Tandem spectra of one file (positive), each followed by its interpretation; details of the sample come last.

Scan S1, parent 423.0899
strong (>30%): 273.0397 [C14H9O6+] 303.0502 [C15H11O7+] 327.0504 [C17H11O7+]
medium (5-30%): 121.0288 209.0448 233.0443 245.0445 257.0446 [C14H9O5+] 261.0401 [C13H9O6+] 285.0396 [C15H9O6+] 285.0757 299.0552 [C16H11O6+] 313.0708 [C17H13O6+] 339.0498 [C18H11O7+] 351.0504 [C19H11O7+] 357.0605 [C18H13O8+] 369.0606 [C19H13O8+] 387.0710 [C19H15O9+] 405.0799
weak (<5%): 85.0290 179.0341 191.0340 205.0498 263.0545 271.0604 [C15H11O5+] 275.0555 297.0396 [C16H9O6+] 299.0191 323.0562 [C18H11O6+] 327.0856 339.0872 341.0655 [C18H13O7+] 423.0889
Neutral formula C19H18O11 ([M+H]+); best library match Mangiferin, SMILES O=c1c2cc(O)c(O)cc2oc2cc(O)c(C3OC(CO)C(O)C(O)C3O)c(O)c12. The isomer 2-C-beta-Glucofuranosylmangiferin (O=c1c2cc(O)c(O)cc2oc2cc(O)c(C3OC(C(O)CO)C(O)C3O)c(O)c12) fits about as well. Compound class: Organoheterocyclic compounds / Benzopyrans. RT 3.0 min.

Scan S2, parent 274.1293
strong (>30%): 85.0291 [C4H5O2+] 130.0866 [C6H12NO2+]
medium (5-30%): 84.0815 [C5H10N+] 117.0551 [C5H9O3+] 145.0499 [C6H9O4+] 161.0964 [C11H13O+] 179.1071 [C11H15O2+] 196.0968 [C10H14NO3+] 221.0814 [C12H13O4+] 239.0914 [C12H15O5+] 239.1283 256.1186 [C12H18NO5+] 257.1024 [C12H17O6+]
weak (<5%): 97.0654 99.0446 102.0920 139.0759 151.0761 165.0914 179.0710 193.0861 [C11H13O3+] 211.0966 214.1083 217.0506 221.1168 257.1391
Tentative composition C12H20NO6+. RT 2.9 min.

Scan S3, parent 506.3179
strong (>30%): 89.0604 [C4H9O2+] 133.0862 [C6H13O3+]
medium (5-30%): 87.0448 [C4H7O2+] 101.0603 [C5H9O2+] 145.0861 [C7H13O3+] 177.1124 [C8H17O4+] 239.1494 [C10H23O6+] 489.2912 [C21H45O12+]
weak (<5%): 83.0499 131.0706 189.1127 [C9H17O4+] 195.1228 [C8H19O5+] 215.1278 221.1381 251.1493 295.1762 445.2654
Ion C21H48NO12+, likely [M+NH4]+ of C21H44O12; structure open. RT 3.0 min.
Ranked candidates for C21H44O12 [M+NH4]+: OCCOCCOCCOCCOCCOCC(O)COCCOCCOCCOCCO (in silico), p=6%; OCCOCCOCCOCCOCCOCCOCC(O)COCCOCCOCCO (in silico), p=6%; something else, p=88%

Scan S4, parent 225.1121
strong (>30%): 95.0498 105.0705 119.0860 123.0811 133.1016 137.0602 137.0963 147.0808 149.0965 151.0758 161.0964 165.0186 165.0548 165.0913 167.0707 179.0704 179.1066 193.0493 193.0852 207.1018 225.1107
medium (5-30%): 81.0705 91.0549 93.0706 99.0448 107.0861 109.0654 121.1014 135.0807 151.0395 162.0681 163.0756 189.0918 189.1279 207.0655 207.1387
No confident match or formula. RT 3.2 min.

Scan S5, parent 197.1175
strong (>30%): 93.0706 [C7H9+] 107.0861 [C8H11+] 109.0653 [C7H9O+] 109.1017 [C8H13+] 113.0602 [C6H9O2+] 119.0860 [C9H11+] 123.0809 [C8H11O+] 133.1015 [C10H13+] 137.0600 [C8H9O2+] 137.0964 [C9H13O+] 151.1121 [C10H15O+] 179.1068 [C11H15O2+] 182.0579 197.1177 [C11H17O3+ (precursor)]
medium (5-30%): 79.0549 [C6H7+] 81.0707 [C6H9+] 83.0499 [C5H7O+] 91.0549 [C7H7+] 95.0499 [C6H7O+] 95.0862 [C7H11+] 97.0654 [C6H9O+] 99.0444 [C5H7O2+] 105.0704 [C8H9+] 111.0444 [C6H7O2+] 121.0651 [C8H9O+] 123.0444 [C7H7O2+] 135.0807 [C9H11O+] 139.0755 [C8H11O2+] 141.0551 [C7H9O3+] 151.0757 [C9H11O2+] 155.0705 [C8H11O3+] 161.0963 [C11H13O+] 165.0551 167.1070 [C10H15O2+] 169.1227 [C10H17O2+] 179.0706
The ion is C11H17O3+. RT 3.6 min.

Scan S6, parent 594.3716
strong (>30%): 89.0604 [C4H9O2+] 133.0862 [C6H13O3+]
medium (5-30%): 87.0446 [C4H7O2+] 101.0603 [C5H9O2+] 145.0858 [C7H13O3+] 177.1123 [C8H17O4+] 577.3421 [C25H53O14+]
weak (<5%): 83.0500 171.1027 189.1129 215.1284 224.1660 [C13H22NO2+] 239.1498 [C10H23O6+] 283.1766 303.0507
Ion C25H56NO14+, likely [M+NH4]+ of C25H52O14; structure open. RT 3.1 min.
Ranked candidates for C25H52O14 [M+NH4]+: OCCOCCOCCOCCOCCOCCOCC(O)COCCOCCOCCOCCOCCO (in silico), p=7%; OCCOCCOCCOCCOCCOCCOCCOCCOCCOCCOCCOCC(O)CO (in silico), p=5%; COC(O)COCCOCCOCCOCCOCCOCCOCCOCCOCCOCCOCCO, p=4%; OCCOCCOCCOCCOCCOCCOCCOCC(O)COCCOCCOCCOCCO (in silico), p=3%; something else, p=81%

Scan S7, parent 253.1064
strong (>30%): 105.0705 [C8H9+] 109.0653 [C7H9O+] 119.0861 [C9H11+] 123.0808 [C8H11O+] 133.1015 [C10H13+] 137.0601 [C8H9O2+] 147.0808 [C10H11O+] 147.1170 [C11H15+] 149.0964 [C10H13O+] 151.0759 [C9H11O2+] 161.0963 [C11H13O+] 165.0912 [C10H13O2+] 175.0756 [C11H11O2+] 175.1120 [C12H15O+] 179.0702 [C10H11O3+] 189.0918 [C12H13O2+] 193.0501 [C10H9O4+] 193.0857 [C11H13O3+] 199.0716 207.1020 [C12H15O3+] 235.0967 [C13H15O4+] 235.1313 253.1075 [C13H17O5+ (precursor)]
medium (5-30%): 107.0861 [C8H11+] 121.1017 [C9H13+] 133.0650 [C9H9O+] 139.0501 145.1012 [C11H13+] 161.0600 [C10H9O2+] 165.0545 [C9H9O3+] 167.0453 179.1065 [C11H15O2+] 189.1282 193.1219 217.0869 [C13H13O3+] 221.0793
The ion is C13H17O5+. RT 3.3 min.

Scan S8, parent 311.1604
strong (>30%): 158.0814 [C7H12NO3+] 215.1185 [C13H15N2O+] 275.1393 [C15H19N2O3+] 293.1499 [C15H21N2O4+]
medium (5-30%): 80.0501 [C5H6N+] 98.0606 [C5H8NO+] 124.0759 [C7H10NO+] 190.0864 [C11H12NO2+] 201.0909 [C13H13O2+] 205.0856 219.1011 233.1322 275.0920 293.1020 311.1590 [C15H23N2O5+ (precursor)]
weak (<5%): 119.0865 149.0602 154.0868 [C8H12NO2+] 159.0805 [C11H11O+] 163.0758 173.0966 [C12H13O+] 175.0763 177.0913 187.0758 [C12H11O2+] 187.1127 191.0701 [C11H11O3+] 196.0976 203.1070 205.0501 229.0866 233.0815 243.1131 247.0941 247.1347 251.0935 265.1086 [C14H17O5+]
Ion C15H23N2O5+, likely [M+H]+ of C15H22N2O5; structure open. RT 2.9 min.

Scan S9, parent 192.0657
strong (>30%): 146.0603 [C9H8NO+] 174.0553 [C10H8NO2+] 192.0657 [C10H10NO3+ (precursor)]
medium (5-30%): 119.0496 [C8H7O+] 120.0447 [C7H6NO+] 148.0395 [C8H6NO2+]
weak (<5%): 132.0446 156.0445 164.0707
Ion C10H10NO3+, likely [M+H]+ of C10H9NO3; structure open. RT 3.0 min.

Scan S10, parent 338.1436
strong (>30%): 105.0552 [C4H9O3+] 127.0393 [C6H7O3+] 177.0762 [C7H13O5+] 303.1233 321.1335
medium (5-30%): 87.0448 [C4H7O2+] 99.0447 [C5H7O2+] 145.0499 [C6H9O4+] 147.0807 [C10H11O+] 161.0970 [C11H13O+] 163.0607 [C6H11O5+] 173.0963 [C12H13O+] 199.0607 201.0921 215.1073 217.0698 232.1037 243.1021 246.0767 249.0970 [C10H17O7+] 257.1183 259.1332 260.0941 260.1323 261.1138 275.1282 276.1233 278.1051 285.1121 292.1238 303.0870 303.1611 306.1004 320.1205 320.1536 321.0981
Ion C13H24NO9+, likely [M+NH4]+ of C13H20O9; structure open. Likely class: Carboxylic acids and derivatives. RT 3.5 min.
Ranked candidates for C13H20O9 [M+NH4]+: COC(=O)C(C)OC(=O)C(C)OC(=O)C(C)OC(=O)C(C)O (in silico), p=6%; COC(C)C(=O)OC(C)C(=O)OC(C)C(=O)OC(C)C(=O)O, p=4%; CC(O)CC(=O)OC(C)C(=O)OC(C)C(=O)OC(C)C(=O)O, p=3%; something else, p=87%

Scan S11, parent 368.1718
strong (>30%): 287.1297 [C17H19O4+] 305.1404 [C17H21O5+] 315.1246 [C18H19O5+] 315.1613 333.0978 333.1353 [C18H21O6+] 351.1459 [C18H23O7+]
medium (5-30%): 137.0607 [C8H9O2+] 175.0764 [C11H11O2+] 185.0971 [C13H13O+] 187.1131 [C13H15O+] 199.1131 [C14H15O+] 203.1081 [C13H15O2+] 217.0876 [C13H13O3+] 217.1240 [C14H17O2+] 225.1282 [C16H17O+] 227.1061 241.1237 [C16H17O2+] 245.1178 [C15H17O3+] 255.1027 [C16H15O3+] 259.0983 [C15H15O4+] 259.1350 [C16H19O3+] 269.1187 [C17H17O3+] 273.1140 [C16H17O4+] 287.0929 [C16H15O5+] 287.1661 291.1245 [C16H19O5+] 297.1147 [C18H17O4+] 301.1088 [C17H17O5+] 305.1039 [C16H17O6+] 308.1592 333.1716 336.1124 350.1310 351.1089 351.1823
Ion C18H26NO7+, likely [M+NH4]+ of C18H22O7; structure open. RT 3.5 min.

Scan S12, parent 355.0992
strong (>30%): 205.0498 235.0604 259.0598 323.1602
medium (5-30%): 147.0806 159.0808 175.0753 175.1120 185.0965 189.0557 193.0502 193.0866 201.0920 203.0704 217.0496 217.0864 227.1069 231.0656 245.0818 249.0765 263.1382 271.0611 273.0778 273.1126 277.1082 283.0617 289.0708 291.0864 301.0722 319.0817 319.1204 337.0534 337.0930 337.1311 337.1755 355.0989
Unassigned. RT 2.8 min.

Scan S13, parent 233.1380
strong (>30%): 111.0446 [C6H7O2+] 115.0759 [C6H11O2+] 129.0550 [C6H9O3+] 143.0706 [C7H11O3+] 161.0811 [C7H13O4+]
medium (5-30%): 83.0499 [C5H7O+] 97.0654 [C6H9O+] 101.0603 [C5H9O2+]
weak (<5%): 145.1016 147.0655 173.0963 187.1119 215.0707
Ion C11H21O5+, likely [M+H]+ of C11H20O5; structure open. RT 3.8 min.
Ranked candidates for C11H20O5 [M+H]+: 6-O-(4-hydroxybutyl) 1-O-methyl hexanedioate, COC(=O)CCCCC(=O)OCCCCO, p=26%; 7-(4-hydroxybutoxy)-7-oxoheptanoic acid, O=C(O)CCCCCC(=O)OCCCCO, p=16%; neopentyl glycol adipate, CC(C)(CO)COC(=O)CCCCC(=O)O, p=3%; something else, p=55%

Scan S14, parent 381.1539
strong (>30%): 109.0655 [C7H9O+] 145.1015 [C11H13+] 149.0599 [C9H9O2+] 163.0758 [C10H11O2+] 173.0964 [C12H13O+] 187.1119 [C13H15O+] 189.0914 [C12H13O2+] 201.0916 [C13H13O2+] 203.1068 [C13H15O2+] 215.1070 [C14H15O2+] 229.1223 [C15H17O2+] 243.1018 [C15H15O3+] 243.1384 [C16H19O2+] 257.1172 [C16H17O3+] 275.1284 [C16H19O4+] 283.0815 [C13H15O7+] 285.1137 [C17H17O4+] 299.1284 [C18H19O4+] 303.0876 [C16H15O6+] 303.1239 [C17H19O5+] 317.1398 [C18H21O5+] 335.1507 [C18H23O6+] 345.1707 349.1313 [C18H21O7+] 363.1438 [C19H23O7+] 363.1825 381.1543 [C19H25O8+ (precursor)]
medium (5-30%): 119.0864 [C9H11+] 135.0808 [C9H11O+] 151.0759 [C9H11O2+] 187.0760 [C12H11O2+] 213.0919 [C14H13O2+] 215.0702 [C13H11O3+] 229.0854 285.1495 [C18H21O3+] 345.1331 [C19H21O6+]
The ion is C19H25O8+. RT 3.7 min.

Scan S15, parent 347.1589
strong (>30%): 315.1339 [C17H19N2O4+] 347.1615 [C18H23N2O5+ (precursor)]
medium (5-30%): 241.0982 [C14H13N2O2+] 242.1050 283.1078 [C16H15N2O3+] 315.0994 329.1129 329.1508 [C18H21N2O4+]
weak (<5%): 83.0497 111.0448 127.0392 149.0603 153.0554 185.0812 203.0718 241.1207 255.1134 [C15H15N2O2+] 266.1116 287.1393 294.1059 301.1157 311.0979 312.1171 329.0774
Ion C18H23N2O5+, likely [M+H]+ of C18H22N2O5; structure open. RT 2.8 min.

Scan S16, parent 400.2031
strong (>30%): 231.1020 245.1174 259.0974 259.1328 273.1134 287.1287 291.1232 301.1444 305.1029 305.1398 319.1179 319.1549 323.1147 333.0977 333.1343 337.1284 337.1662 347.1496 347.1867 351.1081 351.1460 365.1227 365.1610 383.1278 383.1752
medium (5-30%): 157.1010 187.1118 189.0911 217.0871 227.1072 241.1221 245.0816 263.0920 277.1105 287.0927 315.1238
Not annotated. RT 3.8 min.

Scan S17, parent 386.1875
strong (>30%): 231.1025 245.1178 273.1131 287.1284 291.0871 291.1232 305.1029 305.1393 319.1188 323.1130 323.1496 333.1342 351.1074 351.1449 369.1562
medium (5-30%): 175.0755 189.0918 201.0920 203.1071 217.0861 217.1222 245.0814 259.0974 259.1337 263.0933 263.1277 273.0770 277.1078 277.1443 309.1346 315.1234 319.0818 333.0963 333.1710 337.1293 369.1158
No confident match or formula. RT 3.4 min.

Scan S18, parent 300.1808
strong (>30%): 247.1331 [C15H19O3+] 265.1441 [C15H21O4+]
medium (5-30%): 93.0705 [C7H9+] 95.0499 [C6H7O+] 105.0704 [C8H9+] 119.0863 [C9H11+] 135.0806 [C9H11O+] 147.0806 [C10H11O+] 157.1011 [C12H13+] 159.0805 [C11H11O+] 159.1167 [C12H15+] 161.0961 [C11H13O+] 165.0909 [C10H13O2+] 173.0965 [C12H13O+] 173.1328 [C13H17+] 175.0750 175.1119 [C12H15O+] 177.0904 187.1124 [C13H15O+] 193.0858 199.1117 [C14H15O+] 201.1279 [C14H17O+] 203.1072 [C13H15O2+] 205.0861 [C12H13O3+] 211.1122 [C15H15O+] 217.1227 [C14H17O2+] 219.1021 [C13H15O3+] 219.1378 [C14H19O2+] 229.1226 [C15H17O2+] 237.1126 [C13H17O4+] 247.0962 265.0204 265.1081 282.1241 283.0813 283.1183
Ion C15H26NO5+, likely [M+NH4]+ of C15H22O5; structure open. RT 3.1 min.

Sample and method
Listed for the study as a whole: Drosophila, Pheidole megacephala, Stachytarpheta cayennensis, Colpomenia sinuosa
Mass spectrometer: Q Exactive
Run details: material: seawater dissolved organic matter; method: C18 reverse phase, positive mode, Q Exactive; latitude and longitude as deposited: 21.63 N, 158.04 W; extract: methanol (100%)
Dataset: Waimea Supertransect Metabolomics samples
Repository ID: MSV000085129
